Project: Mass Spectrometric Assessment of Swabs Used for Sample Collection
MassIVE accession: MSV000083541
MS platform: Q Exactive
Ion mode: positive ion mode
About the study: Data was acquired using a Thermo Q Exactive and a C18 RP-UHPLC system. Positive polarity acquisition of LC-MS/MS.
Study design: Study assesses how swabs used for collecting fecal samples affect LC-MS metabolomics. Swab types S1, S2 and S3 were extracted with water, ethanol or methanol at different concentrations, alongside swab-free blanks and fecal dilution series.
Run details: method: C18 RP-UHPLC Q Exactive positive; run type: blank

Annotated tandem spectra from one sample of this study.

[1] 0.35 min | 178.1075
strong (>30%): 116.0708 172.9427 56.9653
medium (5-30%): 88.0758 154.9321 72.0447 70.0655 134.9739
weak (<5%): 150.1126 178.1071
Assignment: Ion C7H16NO4+, likely [M+H]+ of C7H15NO4; structure open.
Ranked candidates for C7H15NO4 [M+H]+: O=CN(CCO)CCOCCO (in silico), p=0.17 | something else, p=0.83
Peaks: 70.0655 C4H8N+ | 72.0447 C3H6NO+ | 88.0758 C4H10NO+ (C3H6O3 lost) | 116.0708 C5H10NO2+ (C2H6O2 lost) | 178.1071 C7H16NO4+ (precursor)

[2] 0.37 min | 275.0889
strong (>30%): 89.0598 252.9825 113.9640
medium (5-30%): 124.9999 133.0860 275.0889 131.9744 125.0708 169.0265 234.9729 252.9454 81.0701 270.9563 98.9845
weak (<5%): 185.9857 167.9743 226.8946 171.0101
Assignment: Ion C8H20O8P+, likely [M+H]+ of C8H19O8P; structure open. Class: Organic phosphoric acids and derivatives.
Ranked candidates for C8H19O8P [M+H]+: O=P(O)(O)OCCOCCOCCOCCO (in silico), p=0.17 | something else, p=0.83
Peaks: 81.0701 C6H9+ | 89.0598 C4H9O2+ | 98.9845 H4O4P+ | 124.9999 C2H6O4P+ | 169.0265 C4H10O5P+ | 275.0889 C8H20O8P+ (precursor)

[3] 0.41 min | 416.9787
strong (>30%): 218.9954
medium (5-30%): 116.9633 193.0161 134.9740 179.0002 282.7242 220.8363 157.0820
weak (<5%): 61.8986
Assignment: Not annotated.

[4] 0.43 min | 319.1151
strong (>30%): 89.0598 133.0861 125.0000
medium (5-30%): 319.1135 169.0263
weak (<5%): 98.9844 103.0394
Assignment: Ion C10H24O9P+, likely [M+H]+ of C10H23O9P; structure open. Class: Organic phosphoric acids and derivatives.
Ranked candidates for C10H23O9P [M+H]+: O=P(O)(O)OCCOCCOCCOCCOCCO (in silico), p=0.22 | something else, p=0.78
Peaks: 89.0598 C4H9O2+ | 125.0000 C2H6O4P+ | 169.0263 C4H10O5P+ | 319.1135 C10H24O9P+ (precursor)

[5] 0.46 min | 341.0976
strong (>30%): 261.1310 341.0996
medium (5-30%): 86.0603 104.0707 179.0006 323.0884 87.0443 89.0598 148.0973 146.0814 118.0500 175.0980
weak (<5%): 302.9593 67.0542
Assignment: Ion C10H23NaO9P+, likely [M+Na]+ of C10H23O9P; structure open. Class: Organic phosphoric acids and derivatives. Another ion of the same compound would help confirm this.
Peaks: 67.0542 C5H7+ | 87.0443 C4H7O2+ | 89.0598 C4H9O2+ | 261.1310 C10H22NaO6+ (HPO3 lost) | 341.0996 C10H23NaO9P+ (precursor)

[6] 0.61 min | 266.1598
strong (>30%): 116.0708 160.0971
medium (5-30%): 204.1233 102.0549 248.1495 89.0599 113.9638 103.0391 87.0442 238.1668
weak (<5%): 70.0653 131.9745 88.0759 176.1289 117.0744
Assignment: Ion formula C11H24NO6+; adduct and structure open. Class: Carboxylic acids and derivatives.
Peaks: 70.0653 C4H8N+ | 87.0442 C4H7O2+ | 88.0759 C4H10NO+ | 89.0599 C4H9O2+ | 102.0549 C4H8NO2+ | 103.0391 C4H7O3+ | 116.0708 C5H10NO2+ | 160.0971 C7H14NO3+ | 204.1233 C9H18NO4+ (C2H6O2 lost) | 248.1495 C11H22NO5+ (H2O lost)

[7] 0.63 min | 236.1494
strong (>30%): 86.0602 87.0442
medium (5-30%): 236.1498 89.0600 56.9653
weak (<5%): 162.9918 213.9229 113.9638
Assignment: Ion C10H22NO5+, likely [M+H]+ of C10H21NO5; structure open.
Ranked candidates for C10H21NO5 [M+H]+: 2-[2-(2-hydroxyethoxy)ethoxy]ethyl 4-aminobutanoate, NCCCC(=O)OCCOCCOCCO, p=0.48 | 4-[2-[2-(2-hydroxyethoxy)ethoxy]ethoxy]butanamide, NC(=O)CCCOCCOCCOCCO, p=0.04 | something else, p=0.48
Peaks: 86.0602 C4H8NO+ | 87.0442 C4H7O2+ | 89.0600 C4H9O2+ | 236.1498 C10H22NO5+ (precursor)

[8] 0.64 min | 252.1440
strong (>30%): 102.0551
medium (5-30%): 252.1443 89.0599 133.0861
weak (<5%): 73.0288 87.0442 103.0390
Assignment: Ion formula C10H22NO6+; adduct and structure open. Class: Carboxylic acids and derivatives.
Peaks: 89.0599 C4H9O2+ | 102.0551 C4H8NO2+ | 252.1443 C10H22NO6+ (precursor)
